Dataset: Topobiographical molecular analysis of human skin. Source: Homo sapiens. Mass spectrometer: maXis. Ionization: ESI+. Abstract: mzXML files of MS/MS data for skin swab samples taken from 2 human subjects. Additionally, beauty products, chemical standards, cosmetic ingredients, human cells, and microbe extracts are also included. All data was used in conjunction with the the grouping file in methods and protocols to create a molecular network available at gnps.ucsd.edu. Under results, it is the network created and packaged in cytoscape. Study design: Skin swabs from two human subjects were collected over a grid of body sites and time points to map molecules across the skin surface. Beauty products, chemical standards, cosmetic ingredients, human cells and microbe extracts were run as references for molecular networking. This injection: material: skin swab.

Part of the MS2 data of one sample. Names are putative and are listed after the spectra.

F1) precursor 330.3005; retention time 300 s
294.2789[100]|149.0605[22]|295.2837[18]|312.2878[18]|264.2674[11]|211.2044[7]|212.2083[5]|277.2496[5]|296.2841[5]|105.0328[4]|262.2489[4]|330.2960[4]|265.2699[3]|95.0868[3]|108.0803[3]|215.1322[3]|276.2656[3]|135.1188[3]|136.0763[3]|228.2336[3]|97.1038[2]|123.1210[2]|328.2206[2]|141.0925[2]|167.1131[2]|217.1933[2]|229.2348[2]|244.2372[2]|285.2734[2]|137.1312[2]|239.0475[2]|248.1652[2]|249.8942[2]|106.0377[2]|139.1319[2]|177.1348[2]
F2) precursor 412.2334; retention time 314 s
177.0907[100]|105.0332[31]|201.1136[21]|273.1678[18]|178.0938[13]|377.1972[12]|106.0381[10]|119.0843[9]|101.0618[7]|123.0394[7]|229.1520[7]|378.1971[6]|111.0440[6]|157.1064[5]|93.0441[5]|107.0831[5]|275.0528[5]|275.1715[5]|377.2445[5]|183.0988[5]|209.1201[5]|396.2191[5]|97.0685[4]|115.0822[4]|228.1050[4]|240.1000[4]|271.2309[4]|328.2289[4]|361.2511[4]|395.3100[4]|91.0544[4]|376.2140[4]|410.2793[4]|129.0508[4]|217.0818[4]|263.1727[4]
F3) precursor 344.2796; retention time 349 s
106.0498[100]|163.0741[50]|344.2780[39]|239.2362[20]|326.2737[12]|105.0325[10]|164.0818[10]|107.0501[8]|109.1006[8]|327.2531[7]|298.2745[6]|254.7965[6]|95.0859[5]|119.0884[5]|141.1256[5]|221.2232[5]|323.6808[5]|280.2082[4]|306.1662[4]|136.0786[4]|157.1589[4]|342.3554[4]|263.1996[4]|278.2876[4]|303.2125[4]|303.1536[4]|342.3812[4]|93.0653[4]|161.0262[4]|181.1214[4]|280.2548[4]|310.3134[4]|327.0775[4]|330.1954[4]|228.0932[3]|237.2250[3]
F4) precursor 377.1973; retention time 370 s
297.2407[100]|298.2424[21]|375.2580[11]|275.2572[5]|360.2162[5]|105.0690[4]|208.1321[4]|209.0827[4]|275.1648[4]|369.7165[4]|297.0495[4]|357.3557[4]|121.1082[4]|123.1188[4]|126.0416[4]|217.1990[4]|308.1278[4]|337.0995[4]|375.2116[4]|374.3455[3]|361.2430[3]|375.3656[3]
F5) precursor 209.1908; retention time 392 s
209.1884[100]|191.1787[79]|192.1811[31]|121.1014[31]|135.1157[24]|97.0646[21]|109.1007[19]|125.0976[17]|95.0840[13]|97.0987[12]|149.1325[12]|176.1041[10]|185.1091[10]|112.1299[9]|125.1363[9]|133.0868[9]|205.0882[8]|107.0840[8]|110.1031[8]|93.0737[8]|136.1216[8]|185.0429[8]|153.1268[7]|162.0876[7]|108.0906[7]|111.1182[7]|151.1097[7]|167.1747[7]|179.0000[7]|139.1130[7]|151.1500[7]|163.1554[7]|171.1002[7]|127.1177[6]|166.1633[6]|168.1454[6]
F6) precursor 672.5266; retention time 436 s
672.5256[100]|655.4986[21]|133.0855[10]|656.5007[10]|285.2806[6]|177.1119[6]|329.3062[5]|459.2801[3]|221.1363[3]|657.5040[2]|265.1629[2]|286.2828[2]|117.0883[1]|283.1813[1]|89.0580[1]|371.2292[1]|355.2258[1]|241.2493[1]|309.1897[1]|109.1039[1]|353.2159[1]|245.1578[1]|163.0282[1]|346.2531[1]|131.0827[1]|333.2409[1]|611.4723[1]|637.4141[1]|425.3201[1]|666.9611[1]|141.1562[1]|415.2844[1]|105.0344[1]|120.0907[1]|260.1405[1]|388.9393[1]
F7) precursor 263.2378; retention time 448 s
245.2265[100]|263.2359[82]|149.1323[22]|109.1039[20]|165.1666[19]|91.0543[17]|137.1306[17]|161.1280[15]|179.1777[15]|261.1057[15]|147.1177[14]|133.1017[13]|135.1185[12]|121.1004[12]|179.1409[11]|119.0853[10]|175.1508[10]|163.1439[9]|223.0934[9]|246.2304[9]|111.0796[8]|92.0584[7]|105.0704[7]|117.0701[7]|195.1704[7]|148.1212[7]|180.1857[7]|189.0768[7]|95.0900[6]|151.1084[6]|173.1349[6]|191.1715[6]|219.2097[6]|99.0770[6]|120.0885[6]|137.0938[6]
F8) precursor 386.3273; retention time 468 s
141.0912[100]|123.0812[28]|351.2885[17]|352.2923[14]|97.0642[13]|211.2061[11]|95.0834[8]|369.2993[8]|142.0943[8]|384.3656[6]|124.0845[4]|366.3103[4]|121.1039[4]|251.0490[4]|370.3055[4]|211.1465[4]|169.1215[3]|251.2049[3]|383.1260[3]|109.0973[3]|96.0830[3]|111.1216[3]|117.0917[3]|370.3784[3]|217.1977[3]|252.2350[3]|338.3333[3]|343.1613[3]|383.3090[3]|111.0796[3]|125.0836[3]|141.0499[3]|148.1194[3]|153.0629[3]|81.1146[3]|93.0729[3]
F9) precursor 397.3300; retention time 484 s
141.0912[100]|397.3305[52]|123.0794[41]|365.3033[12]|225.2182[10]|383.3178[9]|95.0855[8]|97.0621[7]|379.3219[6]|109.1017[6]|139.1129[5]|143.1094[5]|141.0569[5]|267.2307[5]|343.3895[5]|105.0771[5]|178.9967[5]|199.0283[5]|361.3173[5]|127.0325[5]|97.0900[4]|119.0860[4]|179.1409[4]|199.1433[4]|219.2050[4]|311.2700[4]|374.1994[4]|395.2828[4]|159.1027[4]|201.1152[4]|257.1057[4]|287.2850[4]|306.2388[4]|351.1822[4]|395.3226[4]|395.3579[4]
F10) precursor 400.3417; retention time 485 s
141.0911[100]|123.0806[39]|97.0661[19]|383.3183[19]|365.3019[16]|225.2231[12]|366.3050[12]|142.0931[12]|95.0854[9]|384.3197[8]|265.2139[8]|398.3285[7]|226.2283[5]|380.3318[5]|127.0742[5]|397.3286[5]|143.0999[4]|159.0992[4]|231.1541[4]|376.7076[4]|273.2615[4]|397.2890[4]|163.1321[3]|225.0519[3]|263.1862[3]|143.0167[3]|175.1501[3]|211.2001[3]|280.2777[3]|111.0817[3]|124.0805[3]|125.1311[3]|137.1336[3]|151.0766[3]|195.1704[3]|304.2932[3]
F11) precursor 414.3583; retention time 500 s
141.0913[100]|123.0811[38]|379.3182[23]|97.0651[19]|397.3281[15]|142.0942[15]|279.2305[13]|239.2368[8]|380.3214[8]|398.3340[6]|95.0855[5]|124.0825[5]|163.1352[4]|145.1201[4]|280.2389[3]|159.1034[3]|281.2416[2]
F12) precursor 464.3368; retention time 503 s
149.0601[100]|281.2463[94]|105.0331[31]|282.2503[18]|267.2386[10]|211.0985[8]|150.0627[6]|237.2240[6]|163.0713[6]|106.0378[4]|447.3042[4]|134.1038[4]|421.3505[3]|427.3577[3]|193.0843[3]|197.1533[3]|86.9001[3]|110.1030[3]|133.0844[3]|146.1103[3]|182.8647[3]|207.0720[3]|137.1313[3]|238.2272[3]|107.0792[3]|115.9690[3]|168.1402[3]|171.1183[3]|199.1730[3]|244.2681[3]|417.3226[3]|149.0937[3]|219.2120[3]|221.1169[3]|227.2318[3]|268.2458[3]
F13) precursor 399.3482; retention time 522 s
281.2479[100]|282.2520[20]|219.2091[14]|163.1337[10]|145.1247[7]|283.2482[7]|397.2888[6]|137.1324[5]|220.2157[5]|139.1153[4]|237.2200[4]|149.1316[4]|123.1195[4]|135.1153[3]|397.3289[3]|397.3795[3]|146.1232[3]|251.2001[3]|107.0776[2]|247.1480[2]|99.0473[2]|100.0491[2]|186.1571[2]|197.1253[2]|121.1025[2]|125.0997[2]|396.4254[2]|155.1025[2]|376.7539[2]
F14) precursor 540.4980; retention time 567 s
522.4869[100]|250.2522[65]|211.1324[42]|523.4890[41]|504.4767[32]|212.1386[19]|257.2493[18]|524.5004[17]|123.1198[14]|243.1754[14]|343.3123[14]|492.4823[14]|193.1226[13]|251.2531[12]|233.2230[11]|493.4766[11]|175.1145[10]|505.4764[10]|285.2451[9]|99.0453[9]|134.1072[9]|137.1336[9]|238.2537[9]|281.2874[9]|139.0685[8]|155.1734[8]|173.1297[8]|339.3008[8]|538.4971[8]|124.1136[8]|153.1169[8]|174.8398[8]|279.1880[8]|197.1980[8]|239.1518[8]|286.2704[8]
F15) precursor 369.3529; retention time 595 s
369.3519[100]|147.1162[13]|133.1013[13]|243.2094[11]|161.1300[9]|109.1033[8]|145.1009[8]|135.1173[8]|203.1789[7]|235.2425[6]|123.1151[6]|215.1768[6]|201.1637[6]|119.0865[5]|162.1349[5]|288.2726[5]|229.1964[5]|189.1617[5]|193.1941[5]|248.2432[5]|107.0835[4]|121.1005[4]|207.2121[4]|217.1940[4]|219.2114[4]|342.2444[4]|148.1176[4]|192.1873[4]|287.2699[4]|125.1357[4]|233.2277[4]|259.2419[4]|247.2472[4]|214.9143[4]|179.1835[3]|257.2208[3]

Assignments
F1 (330.3005): Ion C19H40NO3+, likely [M+H]+ of C19H39NO3; structure open.
Fragment ions: m/z 211.2044 C14H27O+ loss of C5H13NO2; m/z 264.2674 C18H34N+ loss of CH6O3; m/z 277.2496 C19H33O+ loss of 2 H2O + NH3; m/z 294.2789 C19H36NO+ loss of 2 H2O; m/z 312.2878 C19H38NO2+ loss of H2O; m/z 330.2960 C19H40NO3+ (precursor)
F2 (412.2334): Composition C21H34NO7+; not identified further.
Fragment ions: m/z 91.0544 C7H7+; m/z 105.0332 C7H5O+; m/z 107.0831 C8H11+; m/z 111.0440 C6H7O2+; m/z 119.0843 C9H11+; m/z 177.0907 C11H13O2+; m/z 183.0988 C10H15O3+; m/z 228.1050 C7H18NO7+ loss of C14H16; m/z 273.1678 C14H25O5+ loss of C7H9NO2; m/z 376.2140 C21H30NO5+ loss of 2 H2O; m/z 377.1972 C21H29O6+ loss of H2O + NH3
F3 (344.2796): Composition C19H38NO4+; not identified further. Class: Carboxylic acids and derivatives.
Fragment ions: m/z 95.0859 C7H11+; m/z 105.0325 C7H5O+; m/z 106.0498 C3H8NO3+; m/z 109.1006 C8H13+; m/z 141.1256 C9H17O+; m/z 157.1589 C10H21O+ loss of C9H17NO3; m/z 163.0741 C10H11O2+ loss of C9H27NO2; m/z 221.2232 C16H29+ loss of C3H9NO4; m/z 239.2362 C16H31O+ loss of C3H7NO3; m/z 263.1996 C17H27O2+ loss of C2H11NO2; m/z 298.2745 C18H36NO2+ loss of CH2O2; m/z 327.2531 C19H35O4+ loss of NH3; m/z 344.2780 C19H38NO4+ (precursor)
F4 (377.1973): Ion C16H34NaO6S+, likely [M+Na]+ of C16H34O6S; structure open.
Fragment ions: m/z 105.0690 C8H9+; m/z 209.0827 C8H17O4S+ loss of C8H17NaO2; m/z 275.1648 C14H27O3S+ loss of C2H7NaO3; m/z 297.2407 C16H34NaO3+ loss of SO3
Chance of each structure for C16H34O6S [M+Na]+: 2-(2-dodecoxyethoxy)ethyl hydrogen sulfate, CCCCCCCCCCCCOCCOCCOS(=O)(=O)O (46%); other (54%)
F5 (209.1908): Composition C14H25O+; not identified further.
Fragment ions: m/z 95.0840 C7H11+ loss of C7H14O; m/z 97.0646 C6H9O+ loss of C8H16; m/z 107.0840 C8H11+ loss of C6H14O; m/z 109.1007 C8H13+ loss of C6H12O; m/z 121.1014 C9H13+ loss of C5H12O; m/z 135.1157 C10H15+ loss of C4H10O; m/z 149.1325 C11H17+ loss of C3H8O; m/z 151.1097 C10H15O+ loss of C4H10; m/z 153.1268 C10H17O+ loss of C4H8; m/z 191.1787 C14H23+ loss of H2O; m/z 209.1884 C14H25O+ (precursor)
F6 (672.5266): Composition C34H74NO11+; not identified further. Class: Organooxygen compounds.
Fragment ions: m/z 89.0580 C4H9O2+; m/z 133.0855 C6H13O3+; m/z 177.1119 C8H17O4+; m/z 221.1363 C10H21O5+; m/z 241.2493 C16H33O+; m/z 265.1629 C12H25O6+; m/z 285.2806 C18H37O2+; m/z 309.1897 C14H29O7+; m/z 333.2409 C21H33O3+; m/z 353.2159 C16H33O8+; m/z 355.2258 C23H31O3+; m/z 371.2292 C16H35O9+; m/z 459.2801 C20H43O11+; m/z 611.4723 C32H67O10+ loss of C2H7NO; m/z 655.4986 C34H71O11+ loss of NH3; m/z 672.5256 C34H74NO11+ (precursor)
F7 (263.2378): Composition C18H31O+; not identified further.
Fragment ions: m/z 91.0543 C7H7+ loss of C11H24O; m/z 105.0704 C8H9+ loss of C10H22O; m/z 111.0796 C7H11O+ loss of C11H20; m/z 117.0701 C9H9+ loss of C9H22O; m/z 119.0853 C9H11+ loss of C9H20O; m/z 121.1004 C9H13+ loss of C9H18O; m/z 133.1017 C10H13+ loss of C8H18O; m/z 137.0938 C9H13O+ loss of C9H18; m/z 137.1306 C10H17+ loss of C8H14O; m/z 147.1177 C11H15+ loss of C7H16O; m/z 149.1323 C11H17+ loss of C7H14O; m/z 179.1409 C12H19O+ loss of C6H12; m/z 179.1777 C13H23+ loss of C5H8O; m/z 219.2097 C16H27+ loss of C2H4O; m/z 245.2265 C18H29+ loss of H2O; m/z 263.2359 C18H31O+ (precursor)
F8 (386.3273): Ion C22H44NO4+, likely [M+NH4]+ of C22H40O4; structure open.
Fragment ions: m/z 95.0834 C7H11+; m/z 97.0642 C6H9O+; m/z 123.0812 C8H11O+; m/z 141.0912 C8H13O2+; m/z 211.2061 C14H27O+ loss of C8H17NO3; m/z 351.2885 C22H39O3+ loss of H2O + NH3; m/z 369.2993 C22H41O4+ loss of NH3
F9 (397.3300): Composition C24H45O4+; not identified further.
Fragment ions: m/z 95.0855 C7H11+; m/z 109.1017 C8H13+; m/z 119.0860 C9H11+; m/z 123.0794 C8H11O+; m/z 139.1129 C9H15O+; m/z 141.0912 C8H13O2+; m/z 179.1409 C12H19O+; m/z 225.2182 C15H29O+ loss of C9H16O3; m/z 267.2307 C17H31O2+ loss of C7H14O2; m/z 311.2700 C23H35+ loss of CH10O4; m/z 365.3033 C23H41O3+ loss of CH4O; m/z 379.3219 C24H43O3+ loss of H2O; m/z 383.3178 C23H43O4+ loss of CH2; m/z 397.3305 C24H45O4+ (precursor)
F10 (400.3417): Composition C23H46NO4+; not identified further.
Fragment ions: m/z 95.0854 C7H11+; m/z 97.0661 C6H9O+; m/z 123.0806 C8H11O+; m/z 127.0742 C7H11O2+; m/z 141.0911 C8H13O2+; m/z 159.0992 C8H15O3+; m/z 365.3019 C23H41O3+ loss of H2O + NH3
F11 (414.3583): Ion C24H48NO4+, likely [M+NH4]+ of C24H44O4; structure open.
Fragment ions: m/z 95.0855 C7H11+; m/z 97.0651 C6H9O+; m/z 123.0811 C8H11O+; m/z 141.0913 C8H13O2+; m/z 239.2368 C16H31O+ loss of C8H17NO3; m/z 379.3182 C24H43O3+ loss of H2O + NH3; m/z 397.3281 C24H45O4+ loss of NH3
F12 (464.3368): Ion C27H46NO5+, likely [M+NH4]+ of C27H42O5; structure open. Class: Benzene and substituted derivatives.
Fragment ions: m/z 105.0331 C7H5O+; m/z 149.0601 C9H9O2+; m/z 281.2463 C18H33O2+ loss of C9H13NO3; m/z 447.3042 C27H43O5+ loss of NH3
Chance of each structure for C27H42O5 [M+NH4]+: CCCCCCC=CCCCCCCCC(=O)OCCOCCOC(=O)c1ccccc1 (in silico) (22%); other (78%)
F13 (399.3482): Ion C24H47O4+, likely [M+H]+ of C24H46O4; structure open. Class: Fatty Acyls.
Fragment ions: m/z 137.1324 C10H17+; m/z 163.1337 C8H19O3+; m/z 219.2091 C16H27+ loss of C8H20O4; m/z 281.2479 C18H33O2+ loss of C6H14O2
Chance of each structure for C24H46O4 [M+H]+: CCCCCCC=CCCCCCCCC(=O)OCCOCCOCCCC (in silico) (21%); other (79%)
F14 (540.4980): Composition C33H66NO4+; not identified further.
Fragment ions: m/z 99.0453 C5H7O2+; m/z 137.1336 C10H17+; m/z 173.1297 C13H17+; m/z 193.1226 C12H17O2+; m/z 211.1324 C12H19O3+; m/z 233.2230 C17H29+; m/z 238.2537 C16H32N+; m/z 243.1754 C17H23O+; m/z 250.2522 C17H32N+; m/z 286.2704 C17H36NO2+; m/z 504.4767 C33H62NO2+ loss of 2 H2O; m/z 522.4869 C33H64NO3+ loss of H2O
F15 (369.3529): Composition C27H45+; not identified further.
Fragment ions: m/z 107.0835 C8H11+; m/z 119.0865 C9H11+; m/z 121.1005 C9H13+; m/z 123.1151 C9H15+; m/z 133.1013 C10H13+; m/z 135.1173 C10H15+; m/z 145.1009 C11H13+; m/z 147.1162 C11H15+; m/z 161.1300 C12H17+; m/z 189.1617 C14H21+ loss of C13H24; m/z 193.1941 C14H25+ loss of C13H20; m/z 201.1637 C15H21+ loss of C12H24; m/z 203.1789 C15H23+ loss of C12H22; m/z 215.1768 C16H23+ loss of C11H22; m/z 217.1940 C16H25+ loss of C11H20; m/z 219.2114 C16H27+ loss of C11H18; m/z 229.1964 C17H25+ loss of C10H20; m/z 233.2277 C17H29+ loss of C10H16; m/z 235.2425 C17H31+ loss of C10H14; m/z 243.2094 C18H27+ loss of C9H18; m/z 259.2419 C19H31+ loss of C8H14; m/z 287.2699 C21H35+ loss of C6H10; m/z 369.3519 C27H45+ (precursor)
